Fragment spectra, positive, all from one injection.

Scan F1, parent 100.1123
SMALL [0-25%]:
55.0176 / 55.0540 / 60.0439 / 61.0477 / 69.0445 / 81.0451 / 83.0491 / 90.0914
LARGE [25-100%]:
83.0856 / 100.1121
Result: The ion is C6H14N+. Class: Organonitrogen compounds.
Peaks:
55.0540 C4H7+ loss of C2H7N
83.0856 C6H11+ loss of NH3
100.1121 precursor

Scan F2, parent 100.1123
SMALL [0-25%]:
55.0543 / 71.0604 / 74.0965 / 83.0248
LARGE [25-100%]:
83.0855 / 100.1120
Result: The ion is C6H14N+.
Peaks:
55.0543 C4H7+ loss of C2H7N
74.0965 C4H12N+ loss of C2H2
83.0855 C6H11+ loss of NH3
100.1120 precursor

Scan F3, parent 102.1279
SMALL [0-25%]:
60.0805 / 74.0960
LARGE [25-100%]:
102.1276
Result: The ion is C6H16N+.
Peaks:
60.0805 C3H10N+ loss of C3H6
74.0960 C4H12N+ loss of C2H4
102.1276 precursor

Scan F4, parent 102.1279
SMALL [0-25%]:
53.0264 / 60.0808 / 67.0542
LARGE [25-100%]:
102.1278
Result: The ion is C6H16N+.
Peaks:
60.0808 C3H10N+ loss of C3H6
102.1278 precursor

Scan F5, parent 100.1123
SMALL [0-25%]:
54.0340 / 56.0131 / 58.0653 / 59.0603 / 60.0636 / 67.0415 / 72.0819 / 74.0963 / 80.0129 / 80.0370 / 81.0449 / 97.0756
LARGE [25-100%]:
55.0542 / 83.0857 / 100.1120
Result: Likely formula C6H13N ([M+H]+, ion C6H14N+). Class: Organonitrogen compounds.
Peaks:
55.0542 C4H7+ loss of C2H7N
58.0653 C3H8N+ loss of C3H6
74.0963 C4H12N+ loss of C2H2
83.0857 C6H11+ loss of NH3
100.1120 precursor
Ranked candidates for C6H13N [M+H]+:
Cyclohexylamine, NC1CCCCC1 (0.39)
Hexamethyleneimine, C1CCCNCC1 (0.08)
2,3-dimethylcyclobutan-1-amine, CC1CC(N)C1C (0.05)
something else (0.48)

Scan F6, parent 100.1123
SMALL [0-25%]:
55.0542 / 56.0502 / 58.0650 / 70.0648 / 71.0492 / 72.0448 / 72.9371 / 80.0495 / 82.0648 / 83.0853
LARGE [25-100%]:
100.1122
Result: Likely formula C6H13N ([M+H]+, ion C6H14N+).
Peaks:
55.0542 C4H7+ loss of C2H7N
56.0502 C3H6N+ loss of C3H8
58.0650 C3H8N+ loss of C3H6
70.0648 C4H8N+ loss of C2H6
83.0853 C6H11+ loss of NH3
100.1122 precursor
Ranked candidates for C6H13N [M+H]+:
Cyclohexylamine, NC1CCCCC1 (0.17)
something else (0.83)

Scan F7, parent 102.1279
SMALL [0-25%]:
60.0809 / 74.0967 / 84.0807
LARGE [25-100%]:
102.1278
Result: The ion is C6H16N+.
Peaks:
60.0809 C3H10N+ loss of C3H6
74.0967 C4H12N+ loss of C2H4
102.1278 precursor

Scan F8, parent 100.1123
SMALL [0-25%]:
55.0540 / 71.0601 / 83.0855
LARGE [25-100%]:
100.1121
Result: The ion is C6H14N+.
Peaks:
55.0540 C4H7+ loss of C2H7N
83.0855 C6H11+ loss of NH3
100.1121 precursor

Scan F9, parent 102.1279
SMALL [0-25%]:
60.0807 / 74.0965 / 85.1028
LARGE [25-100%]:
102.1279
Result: The ion is C6H16N+. Class: Organonitrogen compounds.
Peaks:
60.0807 C3H10N+ loss of C3H6
74.0965 C4H12N+ loss of C2H4
102.1279 precursor

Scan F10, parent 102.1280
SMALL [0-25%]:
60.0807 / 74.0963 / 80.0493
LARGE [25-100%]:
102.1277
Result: The ion is C6H16N+.
Peaks:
60.0807 C3H10N+ loss of C3H6
74.0963 C4H12N+ loss of C2H4
102.1277 precursor

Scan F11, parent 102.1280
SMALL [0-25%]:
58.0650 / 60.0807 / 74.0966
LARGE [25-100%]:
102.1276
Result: The ion is C6H16N+.
Peaks:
58.0650 C3H8N+ loss of C3H8
60.0807 C3H10N+ loss of C3H6
74.0966 C4H12N+ loss of C2H4
102.1276 precursor

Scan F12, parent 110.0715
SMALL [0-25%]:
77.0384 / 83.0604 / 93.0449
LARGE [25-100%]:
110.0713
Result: Likely formula C5H7N3 ([M+H]+, ion C5H8N3+).
Peaks:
83.0604 C4H7N2+ loss of HCN
93.0449 C5H5N2+ loss of NH3
110.0713 precursor
Ranked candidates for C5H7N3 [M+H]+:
2,3-Diaminopyridine, Nc1cccnc1N (0.28)
2,4-diaminopyridine, Nc1ccnc(N)c1 (0.13)
2-amino-4-methylpyrimidine, Cc1ccnc(N)n1 (0.10)
something else (0.49)

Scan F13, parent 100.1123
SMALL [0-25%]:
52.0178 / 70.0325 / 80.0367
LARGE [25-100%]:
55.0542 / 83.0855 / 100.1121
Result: The ion is C6H14N+.
Peaks:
55.0542 C4H7+ loss of C2H7N
83.0855 C6H11+ loss of NH3
100.1121 precursor

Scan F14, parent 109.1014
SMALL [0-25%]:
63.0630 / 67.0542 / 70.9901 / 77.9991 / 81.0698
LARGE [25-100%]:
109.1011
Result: The ion is C8H13+.
Peaks:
67.0542 C5H7+ loss of C3H6
81.0698 C6H9+ loss of C2H4
109.1011 precursor

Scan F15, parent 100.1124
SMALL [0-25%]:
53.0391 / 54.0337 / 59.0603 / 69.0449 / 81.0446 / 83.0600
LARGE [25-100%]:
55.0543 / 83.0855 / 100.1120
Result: The ion is C6H14N+.
Peaks:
53.0391 C4H5+ loss of C2H9N
55.0543 C4H7+ loss of C2H7N
83.0855 C6H11+ loss of NH3
100.1120 precursor

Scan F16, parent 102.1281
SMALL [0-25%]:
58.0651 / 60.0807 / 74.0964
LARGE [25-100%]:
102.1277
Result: The ion is C6H16N+.
Peaks:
58.0651 C3H8N+ loss of C3H8
60.0807 C3H10N+ loss of C3H6
74.0964 C4H12N+ loss of C2H4
102.1277 precursor

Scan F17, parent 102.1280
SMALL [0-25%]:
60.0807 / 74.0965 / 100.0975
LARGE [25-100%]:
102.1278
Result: The ion is C6H16N+.
Peaks:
60.0807 C3H10N+ loss of C3H6
74.0965 C4H12N+ loss of C2H4
102.1278 precursor

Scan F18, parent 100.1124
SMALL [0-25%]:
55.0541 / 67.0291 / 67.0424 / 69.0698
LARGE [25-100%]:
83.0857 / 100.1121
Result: The ion is C6H14N+.
Peaks:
55.0541 C4H7+ loss of C2H7N
69.0698 C5H9+ loss of CH5N
83.0857 C6H11+ loss of NH3
100.1121 precursor
